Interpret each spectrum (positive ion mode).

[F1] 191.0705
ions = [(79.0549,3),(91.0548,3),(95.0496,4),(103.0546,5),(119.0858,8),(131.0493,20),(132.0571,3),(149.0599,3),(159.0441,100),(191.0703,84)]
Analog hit: Sinapyl alcohol | COc1cc(C=CCO)cc(OC)c1O | [M+H-H2O]+ | delta -2.0157 | -H2. Ion formula C11H11O3+. Treat the relationship as a lead only. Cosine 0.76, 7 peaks. RT 87 s.
Peak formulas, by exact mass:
  m/z 79.0549 C6H7+
  m/z 91.0548 C7H7+
  m/z 95.0496 C6H7O+ (loss of C5H4O2)
  m/z 103.0546 C8H7+ (loss of C3H4O3)
  m/z 119.0858 C9H11+ (loss of C2O3)
  m/z 131.0493 C9H7O+ (loss of C2H4O2)
  m/z 149.0599 C9H9O2+ (loss of C2H2O)
  m/z 159.0441 C10H7O2+ (loss of CH4O)
  m/z 191.0703 C11H11O3+ precursor

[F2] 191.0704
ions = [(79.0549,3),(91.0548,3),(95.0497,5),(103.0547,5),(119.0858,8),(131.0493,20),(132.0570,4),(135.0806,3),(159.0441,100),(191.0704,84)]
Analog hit: Sinapyl alcohol | COc1cc(C=CCO)cc(OC)c1O | [M+H-H2O]+ | delta -2.0157 | -H2. Ion formula C11H11O3+. Treat the relationship as a lead only. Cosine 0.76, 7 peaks. RT 92 s.
Peak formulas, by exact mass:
  m/z 79.0549 C6H7+
  m/z 91.0548 C7H7+
  m/z 95.0497 C6H7O+ (loss of C5H4O2)
  m/z 103.0547 C8H7+ (loss of C3H4O3)
  m/z 119.0858 C9H11+ (loss of C2O3)
  m/z 131.0493 C9H7O+ (loss of C2H4O2)
  m/z 135.0806 C9H11O+ (loss of C2O2)
  m/z 159.0441 C10H7O2+ (loss of CH4O)
  m/z 191.0704 C11H11O3+ precursor

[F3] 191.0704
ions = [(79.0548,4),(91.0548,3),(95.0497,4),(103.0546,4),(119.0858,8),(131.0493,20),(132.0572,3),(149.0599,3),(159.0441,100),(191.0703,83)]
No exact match. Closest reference: Sinapyl alcohol, COc1cc(C=CCO)cc(OC)c1O ([M+H-H2O]+ 193.0859), shifted by -2.0157 (-H2). That gives C11H11O3+. Treat the relationship as a lead only. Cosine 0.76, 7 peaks. RT 97 s.
Peak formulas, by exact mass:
  m/z 79.0548 C6H7+
  m/z 91.0548 C7H7+
  m/z 95.0497 C6H7O+ (loss of C5H4O2)
  m/z 103.0546 C8H7+ (loss of C3H4O3)
  m/z 119.0858 C9H11+ (loss of C2O3)
  m/z 131.0493 C9H7O+ (loss of C2H4O2)
  m/z 149.0599 C9H9O2+ (loss of C2H2O)
  m/z 159.0441 C10H7O2+ (loss of CH4O)
  m/z 191.0703 C11H11O3+ precursor

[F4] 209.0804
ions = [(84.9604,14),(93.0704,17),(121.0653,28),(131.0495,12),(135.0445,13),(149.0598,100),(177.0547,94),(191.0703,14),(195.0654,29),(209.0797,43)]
Composition C11H13O4+; not identified further. RT 98 s.
Peak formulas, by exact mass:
  m/z 93.0704 C7H9+
  m/z 121.0653 C8H9O+ (loss of C3H4O3)
  m/z 131.0495 C9H7O+ (loss of C2H6O3)
  m/z 135.0445 C8H7O2+ (loss of C3H6O2)
  m/z 149.0598 C9H9O2+ (loss of C2H4O2)
  m/z 177.0547 C10H9O3+ (loss of CH4O)
  m/z 191.0703 C11H11O3+ (loss of H2O)
  m/z 195.0654 C10H11O4+ (loss of CH2)
  m/z 209.0797 C11H13O4+ precursor

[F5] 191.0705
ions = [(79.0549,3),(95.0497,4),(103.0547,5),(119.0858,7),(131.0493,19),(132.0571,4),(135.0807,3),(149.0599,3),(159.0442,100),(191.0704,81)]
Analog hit: Sinapyl alcohol | COc1cc(C=CCO)cc(OC)c1O | [M+H-H2O]+ | delta -2.0157 | -H2. That gives C11H11O3+. Treat the relationship as a lead only. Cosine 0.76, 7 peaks. RT 102 s.
Peak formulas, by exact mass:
  m/z 79.0549 C6H7+
  m/z 95.0497 C6H7O+ (loss of C5H4O2)
  m/z 103.0547 C8H7+ (loss of C3H4O3)
  m/z 119.0858 C9H11+ (loss of C2O3)
  m/z 131.0493 C9H7O+ (loss of C2H4O2)
  m/z 135.0807 C9H11O+ (loss of C2O2)
  m/z 149.0599 C9H9O2+ (loss of C2H2O)
  m/z 159.0442 C10H7O2+ (loss of CH4O)
  m/z 191.0704 C11H11O3+ precursor

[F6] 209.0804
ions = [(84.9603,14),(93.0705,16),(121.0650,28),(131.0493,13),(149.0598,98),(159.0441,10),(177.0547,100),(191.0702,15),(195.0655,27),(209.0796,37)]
Composition C11H13O4+; not identified further. RT 104 s.
Peak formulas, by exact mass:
  m/z 93.0705 C7H9+
  m/z 121.0650 C8H9O+ (loss of C3H4O3)
  m/z 131.0493 C9H7O+ (loss of C2H6O3)
  m/z 149.0598 C9H9O2+ (loss of C2H4O2)
  m/z 159.0441 C10H7O2+ (loss of CH6O2)
  m/z 177.0547 C10H9O3+ (loss of CH4O)
  m/z 191.0702 C11H11O3+ (loss of H2O)
  m/z 195.0655 C10H11O4+ (loss of CH2)
  m/z 209.0796 C11H13O4+ precursor

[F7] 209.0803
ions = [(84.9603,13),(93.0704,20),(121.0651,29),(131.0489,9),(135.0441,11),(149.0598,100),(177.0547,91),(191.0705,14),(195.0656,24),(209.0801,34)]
Composition C11H13O4+; not identified further. RT 109 s.
Peak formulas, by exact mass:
  m/z 93.0704 C7H9+
  m/z 121.0651 C8H9O+ (loss of C3H4O3)
  m/z 131.0489 C9H7O+ (loss of C2H6O3)
  m/z 135.0441 C8H7O2+ (loss of C3H6O2)
  m/z 149.0598 C9H9O2+ (loss of C2H4O2)
  m/z 177.0547 C10H9O3+ (loss of CH4O)
  m/z 191.0705 C11H11O3+ (loss of H2O)
  m/z 195.0656 C10H11O4+ (loss of CH2)
  m/z 209.0801 C11H13O4+ precursor

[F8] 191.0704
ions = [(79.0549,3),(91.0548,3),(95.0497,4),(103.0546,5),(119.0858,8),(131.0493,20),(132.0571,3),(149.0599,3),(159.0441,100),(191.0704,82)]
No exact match. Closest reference: Sinapyl alcohol, COc1cc(C=CCO)cc(OC)c1O ([M+H-H2O]+ 193.0859), shifted by -2.0157 (-H2). That gives C11H11O3+. The scaffold is a hypothesis. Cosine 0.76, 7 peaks. RT 112 s.
Peak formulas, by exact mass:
  m/z 79.0549 C6H7+
  m/z 91.0548 C7H7+
  m/z 95.0497 C6H7O+ (loss of C5H4O2)
  m/z 103.0546 C8H7+ (loss of C3H4O3)
  m/z 119.0858 C9H11+ (loss of C2O3)
  m/z 131.0493 C9H7O+ (loss of C2H4O2)
  m/z 149.0599 C9H9O2+ (loss of C2H2O)
  m/z 159.0441 C10H7O2+ (loss of CH4O)
  m/z 191.0704 C11H11O3+ precursor

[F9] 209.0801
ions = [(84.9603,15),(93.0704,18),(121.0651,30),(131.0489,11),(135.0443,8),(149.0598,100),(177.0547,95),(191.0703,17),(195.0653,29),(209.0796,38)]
Composition C11H13O4+; not identified further. RT 115 s.
Peak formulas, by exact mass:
  m/z 93.0704 C7H9+
  m/z 121.0651 C8H9O+ (loss of C3H4O3)
  m/z 131.0489 C9H7O+ (loss of C2H6O3)
  m/z 135.0443 C8H7O2+ (loss of C3H6O2)
  m/z 149.0598 C9H9O2+ (loss of C2H4O2)
  m/z 177.0547 C10H9O3+ (loss of CH4O)
  m/z 191.0703 C11H11O3+ (loss of H2O)
  m/z 195.0653 C10H11O4+ (loss of CH2)
  m/z 209.0796 C11H13O4+ precursor

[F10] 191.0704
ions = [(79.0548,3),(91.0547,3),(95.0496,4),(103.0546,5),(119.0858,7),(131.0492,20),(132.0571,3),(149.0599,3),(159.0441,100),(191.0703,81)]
Level 3: related to the [M+H-H2O]+ ion of Sinapyl alcohol, COc1cc(C=CCO)cc(OC)c1O, with -H2 (-2.0157 Da). That gives C11H11O3+. The formula is firmer than the structure. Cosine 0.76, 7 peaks. Co-elutes with F9, which gives this ion as a fragment: possibly formed in the source. RT 117 s.
Peak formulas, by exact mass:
  m/z 79.0548 C6H7+
  m/z 91.0547 C7H7+
  m/z 95.0496 C6H7O+ (loss of C5H4O2)
  m/z 103.0546 C8H7+ (loss of C3H4O3)
  m/z 119.0858 C9H11+ (loss of C2O3)
  m/z 131.0492 C9H7O+ (loss of C2H4O2)
  m/z 149.0599 C9H9O2+ (loss of C2H2O)
  m/z 159.0441 C10H7O2+ (loss of CH4O)
  m/z 191.0703 C11H11O3+ precursor

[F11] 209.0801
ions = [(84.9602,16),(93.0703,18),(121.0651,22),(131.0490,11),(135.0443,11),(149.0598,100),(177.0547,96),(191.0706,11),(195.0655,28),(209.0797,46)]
Composition C11H13O4+; not identified further. RT 120 s.
Peak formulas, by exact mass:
  m/z 93.0703 C7H9+
  m/z 121.0651 C8H9O+ (loss of C3H4O3)
  m/z 131.0490 C9H7O+ (loss of C2H6O3)
  m/z 135.0443 C8H7O2+ (loss of C3H6O2)
  m/z 149.0598 C9H9O2+ (loss of C2H4O2)
  m/z 177.0547 C10H9O3+ (loss of CH4O)
  m/z 191.0706 C11H11O3+ (loss of H2O)
  m/z 195.0655 C10H11O4+ (loss of CH2)
  m/z 209.0797 C11H13O4+ precursor

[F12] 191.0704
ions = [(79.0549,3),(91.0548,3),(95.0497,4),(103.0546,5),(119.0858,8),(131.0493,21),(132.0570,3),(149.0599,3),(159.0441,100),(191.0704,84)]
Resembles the [M+H-H2O]+ spectrum of Sinapyl alcohol (COc1cc(C=CCO)cc(OC)c1O, m/z 193.0859); the precursor differs by -H2. Ion formula C11H11O3+. The link is tentative. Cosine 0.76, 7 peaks. RT 123 s.
Peak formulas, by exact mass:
  m/z 79.0549 C6H7+
  m/z 91.0548 C7H7+
  m/z 95.0497 C6H7O+ (loss of C5H4O2)
  m/z 103.0546 C8H7+ (loss of C3H4O3)
  m/z 119.0858 C9H11+ (loss of C2O3)
  m/z 131.0493 C9H7O+ (loss of C2H4O2)
  m/z 149.0599 C9H9O2+ (loss of C2H2O)
  m/z 159.0441 C10H7O2+ (loss of CH4O)
  m/z 191.0704 C11H11O3+ precursor

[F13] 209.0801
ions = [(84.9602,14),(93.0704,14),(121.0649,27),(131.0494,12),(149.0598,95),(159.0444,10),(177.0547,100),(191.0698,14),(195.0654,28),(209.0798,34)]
Composition C11H13O4+; not identified further. RT 125 s.
Peak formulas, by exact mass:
  m/z 93.0704 C7H9+
  m/z 121.0649 C8H9O+ (loss of C3H4O3)
  m/z 131.0494 C9H7O+ (loss of C2H6O3)
  m/z 149.0598 C9H9O2+ (loss of C2H4O2)
  m/z 159.0444 C10H7O2+ (loss of CH6O2)
  m/z 177.0547 C10H9O3+ (loss of CH4O)
  m/z 191.0698 C11H11O3+ (loss of H2O)
  m/z 195.0654 C10H11O4+ (loss of CH2)
  m/z 209.0798 C11H13O4+ precursor

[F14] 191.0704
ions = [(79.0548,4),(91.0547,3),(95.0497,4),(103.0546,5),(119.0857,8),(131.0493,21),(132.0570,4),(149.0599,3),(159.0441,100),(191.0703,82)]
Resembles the [M+H-H2O]+ spectrum of Sinapyl alcohol (COc1cc(C=CCO)cc(OC)c1O, m/z 193.0859); the precursor differs by -H2. Ion formula C11H11O3+. The link is tentative. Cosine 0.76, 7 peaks. RT 128 s.
Peak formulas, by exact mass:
  m/z 79.0548 C6H7+
  m/z 91.0547 C7H7+
  m/z 95.0497 C6H7O+ (loss of C5H4O2)
  m/z 103.0546 C8H7+ (loss of C3H4O3)
  m/z 119.0857 C9H11+ (loss of C2O3)
  m/z 131.0493 C9H7O+ (loss of C2H4O2)
  m/z 149.0599 C9H9O2+ (loss of C2H2O)
  m/z 159.0441 C10H7O2+ (loss of CH4O)
  m/z 191.0703 C11H11O3+ precursor

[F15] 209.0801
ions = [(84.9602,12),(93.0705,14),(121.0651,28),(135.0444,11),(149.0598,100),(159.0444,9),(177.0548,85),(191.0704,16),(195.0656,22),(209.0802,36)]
Composition C11H13O4+; not identified further. RT 130 s.
Peak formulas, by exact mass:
  m/z 93.0705 C7H9+
  m/z 121.0651 C8H9O+ (loss of C3H4O3)
  m/z 135.0444 C8H7O2+ (loss of C3H6O2)
  m/z 149.0598 C9H9O2+ (loss of C2H4O2)
  m/z 159.0444 C10H7O2+ (loss of CH6O2)
  m/z 177.0548 C10H9O3+ (loss of CH4O)
  m/z 191.0704 C11H11O3+ (loss of H2O)
  m/z 195.0656 C10H11O4+ (loss of CH2)
  m/z 209.0802 C11H13O4+ precursor

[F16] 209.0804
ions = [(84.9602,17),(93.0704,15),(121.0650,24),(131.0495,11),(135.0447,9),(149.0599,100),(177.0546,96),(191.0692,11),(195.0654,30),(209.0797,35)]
Composition C11H13O4+; not identified further. RT 137 s.
Peak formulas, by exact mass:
  m/z 93.0704 C7H9+
  m/z 121.0650 C8H9O+ (loss of C3H4O3)
  m/z 131.0495 C9H7O+ (loss of C2H6O3)
  m/z 135.0447 C8H7O2+ (loss of C3H6O2)
  m/z 149.0599 C9H9O2+ (loss of C2H4O2)
  m/z 177.0546 C10H9O3+ (loss of CH4O)
  m/z 195.0654 C10H11O4+ (loss of CH2)
  m/z 209.0797 C11H13O4+ precursor

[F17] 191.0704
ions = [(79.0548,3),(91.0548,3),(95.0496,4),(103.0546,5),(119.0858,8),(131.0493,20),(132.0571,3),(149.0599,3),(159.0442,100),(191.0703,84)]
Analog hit: Sinapyl alcohol | COc1cc(C=CCO)cc(OC)c1O | [M+H-H2O]+ | delta -2.0157 | -H2. Ion formula C11H11O3+. Treat the relationship as a lead only. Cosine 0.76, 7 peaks. RT 138 s.
Peak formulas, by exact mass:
  m/z 79.0548 C6H7+
  m/z 91.0548 C7H7+
  m/z 95.0496 C6H7O+ (loss of C5H4O2)
  m/z 103.0546 C8H7+ (loss of C3H4O3)
  m/z 119.0858 C9H11+ (loss of C2O3)
  m/z 131.0493 C9H7O+ (loss of C2H4O2)
  m/z 149.0599 C9H9O2+ (loss of C2H2O)
  m/z 159.0442 C10H7O2+ (loss of CH4O)
  m/z 191.0703 C11H11O3+ precursor

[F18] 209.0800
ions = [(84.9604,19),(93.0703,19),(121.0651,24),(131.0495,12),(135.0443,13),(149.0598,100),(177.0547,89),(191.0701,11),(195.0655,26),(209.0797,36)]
Composition C11H13O4+; not identified further. RT 142 s.
Peak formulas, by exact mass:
  m/z 93.0703 C7H9+
  m/z 121.0651 C8H9O+ (loss of C3H4O3)
  m/z 131.0495 C9H7O+ (loss of C2H6O3)
  m/z 135.0443 C8H7O2+ (loss of C3H6O2)
  m/z 149.0598 C9H9O2+ (loss of C2H4O2)
  m/z 177.0547 C10H9O3+ (loss of CH4O)
  m/z 191.0701 C11H11O3+ (loss of H2O)
  m/z 195.0655 C10H11O4+ (loss of CH2)
  m/z 209.0797 C11H13O4+ precursor

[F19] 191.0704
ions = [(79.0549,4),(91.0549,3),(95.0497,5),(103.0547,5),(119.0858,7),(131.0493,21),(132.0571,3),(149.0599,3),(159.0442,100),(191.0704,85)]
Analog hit: Sinapyl alcohol | COc1cc(C=CCO)cc(OC)c1O | [M+H-H2O]+ | delta -2.0157 | -H2. Ion formula C11H11O3+. Treat the relationship as a lead only. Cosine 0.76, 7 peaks. RT 143 s.
Peak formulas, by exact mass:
  m/z 79.0549 C6H7+
  m/z 91.0549 C7H7+
  m/z 95.0497 C6H7O+ (loss of C5H4O2)
  m/z 103.0547 C8H7+ (loss of C3H4O3)
  m/z 119.0858 C9H11+ (loss of C2O3)
  m/z 131.0493 C9H7O+ (loss of C2H4O2)
  m/z 149.0599 C9H9O2+ (loss of C2H2O)
  m/z 159.0442 C10H7O2+ (loss of CH4O)
  m/z 191.0704 C11H11O3+ precursor

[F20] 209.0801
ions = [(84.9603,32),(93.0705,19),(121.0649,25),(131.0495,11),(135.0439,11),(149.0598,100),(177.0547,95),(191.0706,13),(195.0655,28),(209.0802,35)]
Composition C11H13O4+; not identified further. RT 148 s.
Peak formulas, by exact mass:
  m/z 93.0705 C7H9+
  m/z 121.0649 C8H9O+ (loss of C3H4O3)
  m/z 131.0495 C9H7O+ (loss of C2H6O3)
  m/z 135.0439 C8H7O2+ (loss of C3H6O2)
  m/z 149.0598 C9H9O2+ (loss of C2H4O2)
  m/z 177.0547 C10H9O3+ (loss of CH4O)
  m/z 191.0706 C11H11O3+ (loss of H2O)
  m/z 195.0655 C10H11O4+ (loss of CH2)
  m/z 209.0802 C11H13O4+ precursor

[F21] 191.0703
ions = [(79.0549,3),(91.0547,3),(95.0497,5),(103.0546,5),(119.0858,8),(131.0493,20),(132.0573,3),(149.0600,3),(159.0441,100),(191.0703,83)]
Level 3: related to the [M+H-H2O]+ ion of Sinapyl alcohol, COc1cc(C=CCO)cc(OC)c1O, with -H2 (-2.0157 Da). That gives C11H11O3+. The formula is firmer than the structure. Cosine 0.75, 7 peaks. RT 148 s.
Peak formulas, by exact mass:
  m/z 79.0549 C6H7+
  m/z 91.0547 C7H7+
  m/z 95.0497 C6H7O+ (loss of C5H4O2)
  m/z 103.0546 C8H7+ (loss of C3H4O3)
  m/z 119.0858 C9H11+ (loss of C2O3)
  m/z 131.0493 C9H7O+ (loss of C2H4O2)
  m/z 149.0600 C9H9O2+ (loss of C2H2O)
  m/z 159.0441 C10H7O2+ (loss of CH4O)
  m/z 191.0703 C11H11O3+ precursor

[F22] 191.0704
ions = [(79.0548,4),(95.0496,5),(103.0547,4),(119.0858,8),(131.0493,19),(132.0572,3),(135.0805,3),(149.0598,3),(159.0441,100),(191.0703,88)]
Composition C11H11O3+; not identified further. RT 154 s.
Peak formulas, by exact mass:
  m/z 95.0496 C6H7O+ (loss of C5H4O2)
  m/z 103.0547 C8H7+ (loss of C3H4O3)
  m/z 119.0858 C9H11+ (loss of C2O3)
  m/z 131.0493 C9H7O+ (loss of C2H4O2)
  m/z 159.0441 C10H7O2+ (loss of CH4O)
  m/z 191.0703 C11H11O3+ precursor

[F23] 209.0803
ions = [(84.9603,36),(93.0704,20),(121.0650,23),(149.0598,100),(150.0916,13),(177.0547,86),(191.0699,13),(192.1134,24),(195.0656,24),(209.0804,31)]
Composition C11H13O4+; not identified further. RT 158 s.
Peak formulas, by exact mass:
  m/z 93.0704 C7H9+
  m/z 121.0650 C8H9O+ (loss of C3H4O3)
  m/z 149.0598 C9H9O2+ (loss of C2H4O2)
  m/z 177.0547 C10H9O3+ (loss of CH4O)
  m/z 191.0699 C11H11O3+ (loss of H2O)
  m/z 195.0656 C10H11O4+ (loss of CH2)
  m/z 209.0804 C11H13O4+ precursor

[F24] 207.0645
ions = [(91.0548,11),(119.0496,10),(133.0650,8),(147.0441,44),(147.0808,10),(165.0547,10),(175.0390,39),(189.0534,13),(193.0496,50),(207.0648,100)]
Composition C11H11O4+; not identified further. RT 158 s.
Peak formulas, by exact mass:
  m/z 91.0548 C7H7+
  m/z 119.0496 C8H7O+ (loss of C3H4O3)
  m/z 133.0650 C9H9O+ (loss of C2H2O3)
  m/z 147.0441 C9H7O2+ (loss of C2H4O2)
  m/z 165.0547 C9H9O3+ (loss of C2H2O)
  m/z 175.0390 C10H7O3+ (loss of CH4O)
  m/z 193.0496 C10H9O4+ (loss of CH2)
  m/z 207.0648 C11H11O4+ precursor

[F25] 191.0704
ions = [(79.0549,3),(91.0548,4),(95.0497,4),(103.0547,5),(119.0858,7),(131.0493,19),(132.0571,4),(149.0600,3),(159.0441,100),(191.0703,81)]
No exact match. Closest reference: Sinapyl alcohol, COc1cc(C=CCO)cc(OC)c1O ([M+H-H2O]+ 193.0859), shifted by -2.0157 (-H2). Ion formula C11H11O3+. Treat the relationship as a lead only. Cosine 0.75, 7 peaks. RT 159 s.
Peak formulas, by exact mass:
  m/z 79.0549 C6H7+
  m/z 91.0548 C7H7+
  m/z 95.0497 C6H7O+ (loss of C5H4O2)
  m/z 103.0547 C8H7+ (loss of C3H4O3)
  m/z 119.0858 C9H11+ (loss of C2O3)
  m/z 131.0493 C9H7O+ (loss of C2H4O2)
  m/z 149.0600 C9H9O2+ (loss of C2H2O)
  m/z 159.0441 C10H7O2+ (loss of CH4O)
  m/z 191.0703 C11H11O3+ precursor

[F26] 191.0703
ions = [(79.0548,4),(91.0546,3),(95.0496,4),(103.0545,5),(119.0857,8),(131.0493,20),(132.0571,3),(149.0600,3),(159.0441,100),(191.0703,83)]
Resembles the [M+H-H2O]+ spectrum of Sinapyl alcohol (COc1cc(C=CCO)cc(OC)c1O, m/z 193.0859); the precursor differs by -H2. That gives C11H11O3+. The link is tentative. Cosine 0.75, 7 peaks. RT 164 s.
Peak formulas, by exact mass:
  m/z 79.0548 C6H7+
  m/z 91.0546 C7H7+
  m/z 95.0496 C6H7O+ (loss of C5H4O2)
  m/z 103.0545 C8H7+ (loss of C3H4O3)
  m/z 119.0857 C9H11+ (loss of C2O3)
  m/z 131.0493 C9H7O+ (loss of C2H4O2)
  m/z 149.0600 C9H9O2+ (loss of C2H2O)
  m/z 159.0441 C10H7O2+ (loss of CH4O)
  m/z 191.0703 C11H11O3+ precursor

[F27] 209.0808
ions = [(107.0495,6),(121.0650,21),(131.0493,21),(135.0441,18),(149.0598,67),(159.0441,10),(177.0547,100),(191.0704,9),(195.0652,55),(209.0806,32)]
Composition C11H13O4+; not identified further. Possibly formed in the source. RT 169 s.
Peak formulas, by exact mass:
  m/z 107.0495 C7H7O+
  m/z 121.0650 C8H9O+ (loss of C3H4O3)
  m/z 131.0493 C9H7O+ (loss of C2H6O3)
  m/z 135.0441 C8H7O2+ (loss of C3H6O2)
  m/z 149.0598 C9H9O2+ (loss of C2H4O2)
  m/z 159.0441 C10H7O2+ (loss of CH6O2)
  m/z 177.0547 C10H9O3+ (loss of CH4O)
  m/z 191.0704 C11H11O3+ (loss of H2O)
  m/z 195.0652 C10H11O4+ (loss of CH2)
  m/z 209.0806 C11H13O4+ precursor

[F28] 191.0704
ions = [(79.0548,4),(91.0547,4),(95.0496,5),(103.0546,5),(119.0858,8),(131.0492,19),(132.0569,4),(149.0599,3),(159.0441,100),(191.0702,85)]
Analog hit: Sinapyl alcohol | COc1cc(C=CCO)cc(OC)c1O | [M+H-H2O]+ | delta -2.0157 | -H2. Ion formula C11H11O3+. The link is tentative. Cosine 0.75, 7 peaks. RT 170 s.
Peak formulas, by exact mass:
  m/z 79.0548 C6H7+
  m/z 91.0547 C7H7+
  m/z 95.0496 C6H7O+ (loss of C5H4O2)
  m/z 103.0546 C8H7+ (loss of C3H4O3)
  m/z 119.0858 C9H11+ (loss of C2O3)
  m/z 131.0492 C9H7O+ (loss of C2H4O2)
  m/z 149.0599 C9H9O2+ (loss of C2H2O)
  m/z 159.0441 C10H7O2+ (loss of CH4O)
  m/z 191.0702 C11H11O3+ precursor

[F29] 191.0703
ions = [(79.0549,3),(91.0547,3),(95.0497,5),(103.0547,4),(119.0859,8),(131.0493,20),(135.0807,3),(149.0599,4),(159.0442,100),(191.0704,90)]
Composition C11H11O3+; not identified further. RT 175 s.
Peak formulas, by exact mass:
  m/z 95.0497 C6H7O+ (loss of C5H4O2)
  m/z 103.0547 C8H7+ (loss of C3H4O3)
  m/z 119.0859 C9H11+ (loss of C2O3)
  m/z 131.0493 C9H7O+ (loss of C2H4O2)
  m/z 159.0442 C10H7O2+ (loss of CH4O)
  m/z 191.0704 C11H11O3+ precursor

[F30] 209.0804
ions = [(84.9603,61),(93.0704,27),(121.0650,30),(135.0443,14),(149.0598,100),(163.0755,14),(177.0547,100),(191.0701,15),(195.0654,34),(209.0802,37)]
Composition C11H13O4+; not identified further. RT 175 s.
Peak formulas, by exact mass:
  m/z 93.0704 C7H9+
  m/z 121.0650 C8H9O+ (loss of C3H4O3)
  m/z 135.0443 C8H7O2+ (loss of C3H6O2)
  m/z 149.0598 C9H9O2+ (loss of C2H4O2)
  m/z 163.0755 C10H11O2+ (loss of CH2O2)
  m/z 177.0547 C10H9O3+ (loss of CH4O)
  m/z 191.0701 C11H11O3+ (loss of H2O)
  m/z 195.0654 C10H11O4+ (loss of CH2)
  m/z 209.0802 C11H13O4+ precursor

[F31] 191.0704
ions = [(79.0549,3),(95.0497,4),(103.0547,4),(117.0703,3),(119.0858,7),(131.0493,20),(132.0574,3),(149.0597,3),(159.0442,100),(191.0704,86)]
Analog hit: Sinapyl alcohol | COc1cc(C=CCO)cc(OC)c1O | [M+H-H2O]+ | delta -2.0157 | -H2. Ion formula C11H11O3+. Treat the relationship as a lead only. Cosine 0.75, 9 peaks. RT 181 s.
Peak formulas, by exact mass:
  m/z 79.0549 C6H7+
  m/z 95.0497 C6H7O+ (loss of C5H4O2)
  m/z 103.0547 C8H7+ (loss of C3H4O3)
  m/z 117.0703 C9H9+ (loss of C2H2O3)
  m/z 119.0858 C9H11+ (loss of C2O3)
  m/z 131.0493 C9H7O+ (loss of C2H4O2)
  m/z 149.0597 C9H9O2+ (loss of C2H2O)
  m/z 159.0442 C10H7O2+ (loss of CH4O)
  m/z 191.0704 C11H11O3+ precursor

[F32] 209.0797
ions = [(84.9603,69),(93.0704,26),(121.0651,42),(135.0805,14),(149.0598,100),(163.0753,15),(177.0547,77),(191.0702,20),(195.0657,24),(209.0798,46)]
Composition C11H13O4+; not identified further. RT 183 s.
Peak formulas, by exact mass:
  m/z 93.0704 C7H9+
  m/z 121.0651 C8H9O+ (loss of C3H4O3)
  m/z 135.0805 C9H11O+ (loss of C2H2O3)
  m/z 149.0598 C9H9O2+ (loss of C2H4O2)
  m/z 163.0753 C10H11O2+ (loss of CH2O2)
  m/z 177.0547 C10H9O3+ (loss of CH4O)
  m/z 191.0702 C11H11O3+ (loss of H2O)
  m/z 195.0657 C10H11O4+ (loss of CH2)
  m/z 209.0798 C11H13O4+ precursor

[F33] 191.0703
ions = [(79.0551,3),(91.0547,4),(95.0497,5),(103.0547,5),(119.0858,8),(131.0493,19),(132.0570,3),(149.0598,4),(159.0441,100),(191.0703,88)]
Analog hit: Sinapyl alcohol | COc1cc(C=CCO)cc(OC)c1O | [M+H-H2O]+ | delta -2.0157 | -H2. Ion formula C11H11O3+. The scaffold is a hypothesis. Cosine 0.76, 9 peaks. May be an in-source fragment of F32. RT 186 s.
Peak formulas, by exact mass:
  m/z 79.0551 C6H7+
  m/z 91.0547 C7H7+
  m/z 95.0497 C6H7O+ (loss of C5H4O2)
  m/z 103.0547 C8H7+ (loss of C3H4O3)
  m/z 119.0858 C9H11+ (loss of C2O3)
  m/z 131.0493 C9H7O+ (loss of C2H4O2)
  m/z 149.0598 C9H9O2+ (loss of C2H2O)
  m/z 159.0441 C10H7O2+ (loss of CH4O)
  m/z 191.0703 C11H11O3+ precursor

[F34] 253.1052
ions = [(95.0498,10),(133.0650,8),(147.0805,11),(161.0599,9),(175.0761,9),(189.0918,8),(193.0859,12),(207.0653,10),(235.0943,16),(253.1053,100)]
Composition C11H18NaO5+; not identified further. This ion alone may not settle the call. RT 188 s.
Peak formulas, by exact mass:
  m/z 95.0498 C6H7O+
  m/z 133.0650 C9H9O+
  m/z 147.0805 C10H11O+
  m/z 161.0599 C10H9O2+ (loss of CH9NaO3)
  m/z 175.0761 C11H11O2+ (loss of H7NaO3)
  m/z 193.0859 C11H13O3+ (loss of H5NaO2)
  m/z 235.0943 C11H16NaO4+ (loss of H2O)
  m/z 253.1053 C11H18NaO5+ precursor

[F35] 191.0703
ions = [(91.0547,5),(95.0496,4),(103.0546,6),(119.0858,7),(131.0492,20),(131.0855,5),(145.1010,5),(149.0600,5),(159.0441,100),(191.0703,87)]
Composition C11H11O3+; not identified further. RT 196 s.
Peak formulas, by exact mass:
  m/z 91.0547 C7H7+
  m/z 95.0496 C6H7O+ (loss of C5H4O2)
  m/z 103.0546 C8H7+ (loss of C3H4O3)
  m/z 119.0858 C9H11+ (loss of C2O3)
  m/z 131.0492 C9H7O+ (loss of C2H4O2)
  m/z 149.0600 C9H9O2+ (loss of C2H2O)
  m/z 159.0441 C10H7O2+ (loss of CH4O)
  m/z 191.0703 C11H11O3+ precursor

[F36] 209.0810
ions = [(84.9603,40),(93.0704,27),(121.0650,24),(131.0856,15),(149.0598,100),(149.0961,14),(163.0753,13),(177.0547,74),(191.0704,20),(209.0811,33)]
Composition C11H13O4+; not identified further. RT 196 s.
Peak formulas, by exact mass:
  m/z 93.0704 C7H9+
  m/z 121.0650 C8H9O+ (loss of C3H4O3)
  m/z 131.0856 C10H11+ (loss of CH2O4)
  m/z 149.0598 C9H9O2+ (loss of C2H4O2)
  m/z 163.0753 C10H11O2+ (loss of CH2O2)
  m/z 177.0547 C10H9O3+ (loss of CH4O)
  m/z 191.0704 C11H11O3+ (loss of H2O)
  m/z 209.0811 C11H13O4+ precursor

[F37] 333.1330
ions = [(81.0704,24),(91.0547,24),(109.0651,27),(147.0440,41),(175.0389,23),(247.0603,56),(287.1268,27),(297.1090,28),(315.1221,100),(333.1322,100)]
Composition C18H21O6+; not identified further. RT 199 s.
Peak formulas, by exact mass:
  m/z 81.0704 C6H9+
  m/z 91.0547 C7H7+
  m/z 109.0651 C7H9O+
  m/z 147.0440 C9H7O2+
  m/z 175.0389 C10H7O3+
  m/z 247.0603 C13H11O5+ (loss of C5H10O)
  m/z 315.1221 C18H19O5+ (loss of H2O)
  m/z 333.1322 C18H21O6+ precursor

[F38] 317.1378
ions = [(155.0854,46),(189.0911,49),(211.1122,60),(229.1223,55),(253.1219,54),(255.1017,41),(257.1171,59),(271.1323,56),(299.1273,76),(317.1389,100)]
Composition C18H21O5+; not identified further. RT 200 s.
Peak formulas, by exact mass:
  m/z 155.0854 C12H11+
  m/z 189.0911 C12H13O2+
  m/z 211.1122 C15H15O+
  m/z 229.1223 C15H17O2+ (loss of C3H4O3)
  m/z 253.1219 C17H17O2+ (loss of CH2O2 + H2O)
  m/z 255.1017 C16H15O3+ (loss of C2H6O2)
  m/z 257.1171 C16H17O3+ (loss of C2H4O2)
  m/z 271.1323 C17H19O3+ (loss of CH2O2)
  m/z 299.1273 C18H19O4+ (loss of H2O)
  m/z 317.1389 C18H21O5+ precursor

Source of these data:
Source: Stachytarpheta cayennensis
Instrument: Q Exactive
Material: plant
Method: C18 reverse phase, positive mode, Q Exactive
Latitude and longitude as deposited: 21.64 N, 158.07 W
Extract: methanol-water (4:1)
Study: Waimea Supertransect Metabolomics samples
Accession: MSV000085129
